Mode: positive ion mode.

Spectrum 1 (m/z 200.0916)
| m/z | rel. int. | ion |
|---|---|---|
| 130.050 | 100 | C5H8NO3+ (loss of C4H6O) |
| 128.951 | 62 |  |
| 146.961 | 44 |  |
| 84.044 | 31 | C4H6NO+ |
| 135.945 | 24 |  |
| 158.961 | 23 |  |
| 200.096 | 19 |  |
| 88.039 | 18 | C3H6NO2+ |
| 95.049 | 17 | C6H7O+ |
| 88.968 | 15 |  |
| 155.070 | 15 | C8H11O3+ (loss of CH3NO) |
| 153.958 | 14 |  |
| 137.060 | 13 | C8H9O2+ (loss of CH5NO2) |
| 71.049 | 12 | C4H7O+ |
| 114.055 | 12 | C5H8NO2+ (loss of C4H6O2) |
| 142.052 | 12 |  |
| 100.076 | 11 | C5H10NO+ |
| 55.935 | 11 |  |
| 144.102 | 11 | C7H14NO2+ (loss of C2O2) |
| 99.044 | 9 | C5H7O2+ |
| 74.097 | 9 |  |
| 176.985 | 8 |  |
ID: Composition C9H14NO4+; not identified further. Class: Carboxylic acids and derivatives. RT = 29 s.
Ranked candidates for C9H13NO4 [M+H]+: 5-oxo-1-(3-oxobutyl)pyrrolidine-2-carboxylic acid, CC(=O)CCN1C(=O)CCC1C(=O)O: 0.24; 1-butanoyl-5-oxopyrrolidine-2-carboxylic acid, CCCC(=O)N1C(=O)CCC1C(=O)O: 0.04; O=C1CCC(C(=O)OCC=CCO)N1 (in silico): 0.03; none of these: 0.69

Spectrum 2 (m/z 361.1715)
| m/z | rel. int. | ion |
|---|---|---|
| 86.096 | 100 | C5H12N+ |
| 132.102 | 80 | C6H14NO2+ |
| 173.056 | 71 | C6H9N2O4+ |
| 189.123 | 65 | C8H17N2O3+ |
| 143.118 | 58 | C7H15N2O+ |
| 230.080 | 45 | C13H12NO3+ |
| 199.060 | 34 | C9H11O5+ |
| 145.062 | 33 |  |
| 155.070 | 33 | C8H11O3+ |
| 181.049 | 29 |  |
| 140.047 | 27 |  |
| 127.051 | 24 | C5H7N2O2+ |
| 85.029 | 20 | C4H5O2+ |
| 102.091 | 19 | C5H12NO+ |
| 167.070 | 17 | C9H11O3+ |
| 145.051 | 12 |  |
| 185.058 | 12 |  |
| 230.106 | 12 |  |
| 70.029 | 11 | C3H4NO+ |
| 123.045 | 11 | C7H7O2+ |
| 127.040 | 9 |  |
| 184.074 | 9 |  |
ID: Ion C14H25N4O7+, likely [M+H]+ of C14H24N4O7; structure open. Class: Polypeptides. RT = 43 s

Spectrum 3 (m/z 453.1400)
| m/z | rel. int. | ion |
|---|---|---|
| 139.039 | 100 | C7H7O3+ |
| 123.044 | 49 | C7H7O2+ |
| 291.085 | 28 | C15H15O6+ |
| 165.055 | 21 | C9H9O3+ |
| 147.044 | 13 | C9H7O2+ |
| 122.096 | 13 |  |
| 140.042 | 10 |  |
| 105.070 | 9 | C8H9+ |
| 85.029 | 6 | C4H5O2+ |
| 151.041 | 5 |  |
| 292.093 | 5 |  |
| 124.049 | 5 |  |
| 207.068 | 5 |  |
| 447.356 | 4 |  |
| 196.085 | 3 |  |
| 239.090 | 2 |  |
| 169.051 | 2 |  |
| 161.061 | 2 |  |
ID: Ion C21H25O11+, likely [M+H]+ of C21H24O11; structure open. Class: Flavonoids. RT = 35 s.
Ranked candidates for C21H24O11 [M+H]+: Catechin 7-O-glucopyranoside, OCC1OC(Oc2cc(O)c3c(c2)OC(c2ccc(O)c(O)c2)C(O)C3)C(O)C(O)C1O: 0.50; Catechin-5-O-glucoside, OCC1OC(Oc2cc(O)cc3c2CC(O)C(c2ccc(O)c(O)c2)O3)C(O)C(O)C1O: 0.17; Catechin 4'-O-glucopyranoside, OCC1OC(Oc2ccc(C3Oc4cc(O)cc(O)c4CC3O)cc2O)C(O)C(O)C1O: 0.07; Catechin 3'-glucoside, OCC1OC(Oc2cc(C3Oc4cc(O)cc(O)c4CC3O)ccc2O)C(O)C(O)C1O: 0.05; none of these: 0.21

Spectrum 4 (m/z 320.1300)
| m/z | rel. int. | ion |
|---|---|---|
| 141.055 | 100 | C7H9O3+ |
| 109.028 | 57 | C6H5O2+ |
| 157.049 | 39 | C7H9O4+ |
| 85.028 | 37 | C4H5O2+ |
| 125.023 | 19 | C6H5O3+ |
| 97.028 | 14 | C5H5O2+ |
| 127.039 | 11 | C6H7O3+ |
| 145.050 | 11 | C6H9O4+ |
| 70.065 | 11 |  |
| 86.096 | 9 |  |
| 160.076 | 8 | C10H10NO+ |
| 132.102 | 8 |  |
| 158.053 | 7 |  |
| 142.060 | 6 |  |
| 69.034 | 6 | C4H5O+ |
| 166.052 | 6 |  |
| 118.086 | 6 |  |
| 91.039 | 5 | C3H7O3+ |
| 81.033 | 5 | C5H5O+ |
| 110.032 | 5 |  |
| 203.071 | 4 | C12H11O3+ |
| 221.081 | 4 | C12H13O4+ (loss of CH9NO4) |
ID: Ion C13H22NO8+, likely [M+NH4]+ of C13H18O8; structure open. Class: Organooxygen compounds. RT = 24 s.
Ranked candidates for C13H18O8 [M+NH4]+: Methoxybenzenediol + O-Hex, COc1cc(O)ccc1OC1OC(CO)C(O)C(O)C1O: 0.26; COc1cc(O)cc(OC2OC(CO)C(O)C(O)C2O)c1: 0.13; Tachioside, COc1cc(OC2OC(CO)C(O)C(O)C2O)ccc1O: 0.12; COc1ccc(O)c(OC2OC(CO)C(O)C(O)C2O)c1: 0.07; COc1c(O)cccc1OC1OC(CO)C(O)C(O)C1O: 0.06; none of these: 0.36

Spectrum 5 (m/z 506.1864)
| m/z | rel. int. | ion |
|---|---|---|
| 182.081 | 100 | C9H12NO3+ |
| 165.055 | 64 | C9H9O3+ |
| 136.076 | 54 | C8H10NO+ |
| 132.102 | 25 | C6H14NO2+ |
| 86.096 | 18 | C5H12N+ |
| 183.085 | 10 |  |
| 123.044 | 9 | C7H7O2+ |
| 166.058 | 7 |  |
| 147.044 | 6 | C9H7O2+ |
| 119.049 | 5 | C8H7O+ |
| 85.028 | 4 | C4H5O2+ |
| 137.079 | 4 |  |
| 127.039 | 3 |  |
| 97.028 | 3 |  |
| 145.049 | 2 |  |
ID: Composition C21H32NO13+; not identified further. RT = 21 s

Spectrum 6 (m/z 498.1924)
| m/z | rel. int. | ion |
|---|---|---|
| 120.081 | 100 | C8H10N+ |
| 166.086 | 95 | C9H12NO2+ |
| 157.049 | 18 | C7H9O4+ |
| 167.090 | 10 |  |
| 121.084 | 8 |  |
| 85.028 | 5 | C4H5O2+ |
| 137.060 | 4 |  |
| 125.023 | 4 |  |
| 131.049 | 3 |  |
| 149.060 | 3 |  |
| 145.049 | 2 |  |
| 97.028 | 2 |  |
| 158.053 | 2 |  |
| 127.039 | 2 |  |
ID: Composition C23H32NO11+; not identified further. RT = 27 s

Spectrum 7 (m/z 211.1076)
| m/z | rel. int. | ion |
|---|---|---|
| 126.055 | 100 | C6H8NO2+ (loss of C4H7NO) |
| 87.044 | 65 | C4H7O2+ |
| 211.107 | 35 | precursor |
| 193.097 | 27 | C10H13N2O2+ (loss of H2O) |
| 151.086 | 12 | C8H11N2O+ (loss of C2H4O2) |
| 70.065 | 5 | C4H8N+ |
| 167.070 | 4 | C9H11O3+ (loss of CH4N2) |
| 194.081 | 4 | C10H12NO3+ (loss of NH3) |
| 123.055 | 4 |  |
| 194.100 | 4 |  |
| 127.058 | 3 |  |
| 162.055 | 3 |  |
| 112.039 | 3 |  |
| 195.078 | 2 |  |
| 109.076 | 2 |  |
| 71.049 | 2 |  |
ID: Composition C10H15N2O3+; not identified further. RT = 21 s

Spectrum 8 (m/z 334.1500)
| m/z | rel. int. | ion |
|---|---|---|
| 137.060 | 100 | C8H9O2+ |
| 122.096 | 33 |  |
| 85.028 | 25 | C4H5O2+ |
| 105.070 | 24 | C8H9+ |
| 155.036 | 23 |  |
| 204.051 | 23 | C7H10NO6+ |
| 167.073 | 11 |  |
| 138.063 | 10 |  |
| 145.051 | 9 |  |
| 127.040 | 8 | C6H7O3+ |
| 97.029 | 8 | C5H5O2+ |
| 137.025 | 7 |  |
| 155.072 | 6 |  |
| 180.068 | 5 |  |
| 69.034 | 4 | C4H5O+ |
| 84.081 | 4 |  |
| 118.087 | 4 |  |
| 180.088 | 3 |  |
| 139.040 | 2 |  |
| 123.045 | 2 |  |
| 86.097 | 2 |  |
| 203.072 | 2 |  |
ID: Composition C14H24NO8+; not identified further. Class: Organooxygen compounds. RT = 34 s

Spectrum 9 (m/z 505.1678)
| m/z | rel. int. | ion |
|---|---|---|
| 505.168 | 100 | precursor |
| 175.037 | 19 | C8H8NaO3+ |
| 343.122 | 4 | C12H23O11+ |
| 309.099 | 4 | C15H17O7+ |
| 181.052 | 2 |  |
| 176.042 | 1 |  |
| 185.045 | 1 | C8H9O5+ |
| 343.795 | 1 |  |
| 117.839 | 1 |  |
| 54.943 | 1 |  |
ID: Ion C23H30NaO11+, likely [M+Na]+ of C23H30O11; structure open. RT = 47 s

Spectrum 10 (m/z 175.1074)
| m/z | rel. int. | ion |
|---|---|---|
| 84.044 | 100 | C4H6NO+ (loss of C3H9NO2) |
| 130.086 | 100 | C6H12NO2+ (loss of CH3NO) |
| 70.065 | 74 | C4H8N+ |
| 130.050 | 59 | C5H8NO3+ (loss of C2H7N) |
| 112.076 | 54 | C6H10NO+ (loss of CH5NO2) |
| 159.076 | 44 | C6H11N2O3+ (loss of CH4) |
| 113.071 | 29 | C5H9N2O+ (loss of C2H6O2) |
| 116.070 | 29 | C5H10NO2+ (loss of C2H5NO) |
| 85.028 | 26 | C4H5O2+ (loss of C3H10N2O) |
| 88.039 | 18 | C3H6NO2+ (loss of C4H9NO) |
| 134.045 | 18 |  |
| 72.081 | 16 | C4H10N+ |
| 102.055 | 15 | C4H8NO2+ (loss of C3H7NO) |
| 115.086 | 13 | C5H11N2O+ (loss of C2H4O2) |
| 60.056 | 12 |  |
| 129.102 | 11 | C6H13N2O+ (loss of CH2O2) |
| 114.055 | 11 | C5H8NO2+ (loss of C2H7NO) |
| 56.050 | 10 | C3H6N+ |
| 129.018 | 10 |  |
| 139.002 | 8 |  |
| 84.081 | 8 | C5H10N+ (loss of C2H5NO3) |
| 118.086 | 7 | C5H12NO2+ (loss of C2H3NO) |
ID: Ion C7H15N2O3+, likely [M+H]+ of C7H14N2O3; structure open. Class: Carboxylic acids and derivatives. RT = 20 s

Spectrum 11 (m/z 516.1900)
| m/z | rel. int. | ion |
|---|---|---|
| 97.028 | 100 | C5H5O2+ |
| 157.049 | 96 | C7H9O4+ |
| 115.039 | 34 | C5H7O3+ |
| 85.028 | 32 | C4H5O2+ |
| 217.074 | 28 |  |
| 127.040 | 17 | C6H7O3+ |
| 73.029 | 8 | C3H5O2+ |
| 175.061 | 7 | C7H11O5+ |
| 158.054 | 6 |  |
| 447.359 | 5 |  |
| 69.034 | 5 | C4H5O+ |
| 98.032 | 4 |  |
| 82.976 | 4 |  |
ID: Composition C19H34NO15+; not identified further. RT = 44 s

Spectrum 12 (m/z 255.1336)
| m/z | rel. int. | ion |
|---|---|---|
| 126.055 | 100 | C6H8NO2+ |
| 255.132 | 84 | precursor |
| 85.028 | 40 | C4H5O2+ |
| 123.055 | 25 | C6H7N2O+ |
| 237.122 | 22 | C12H17N2O3+ (loss of H2O) |
| 237.086 | 20 |  |
| 130.050 | 11 | C5H8NO3+ |
| 170.044 | 10 | C7H8NO4+ (loss of C5H11N) |
| 165.054 | 9 | C9H9O3+ (loss of C3H10N2O) |
| 195.077 | 9 | C9H11N2O3+ (loss of C3H8O) |
| 141.066 | 8 | C6H9N2O2+ |
| 178.086 | 8 | C10H12NO2+ (loss of C2H7NO2) |
| 160.075 | 7 | C10H10NO+ (loss of C2H9NO3) |
| 84.081 | 6 | C5H10N+ |
| 131.034 | 6 | C5H7O4+ |
| 123.044 | 5 | C7H7O2+ |
| 97.065 | 5 | C6H9O+ |
| 192.102 | 5 | C11H14NO2+ (loss of CH5NO2) |
| 238.106 | 4 | C12H16NO4+ (loss of NH3) |
| 224.092 | 4 | C11H14NO4+ (loss of CH5N) |
| 87.044 | 4 | C4H7O2+ |
| 127.059 | 4 |  |
ID: Ion C12H19N2O4+, likely [M+H]+ of C12H18N2O4; structure open. RT = 22 s

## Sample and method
Sample origin: Homo sapiens
MS platform: Q Exactive
Study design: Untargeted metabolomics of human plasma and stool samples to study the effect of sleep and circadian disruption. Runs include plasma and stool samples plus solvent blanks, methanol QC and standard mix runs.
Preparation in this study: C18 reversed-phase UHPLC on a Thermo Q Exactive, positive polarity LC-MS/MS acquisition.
Material: feces
Method: C18 RP-UHPLC, positive mode, Q Exactive
Study: ONR HumanStudy
MassIVE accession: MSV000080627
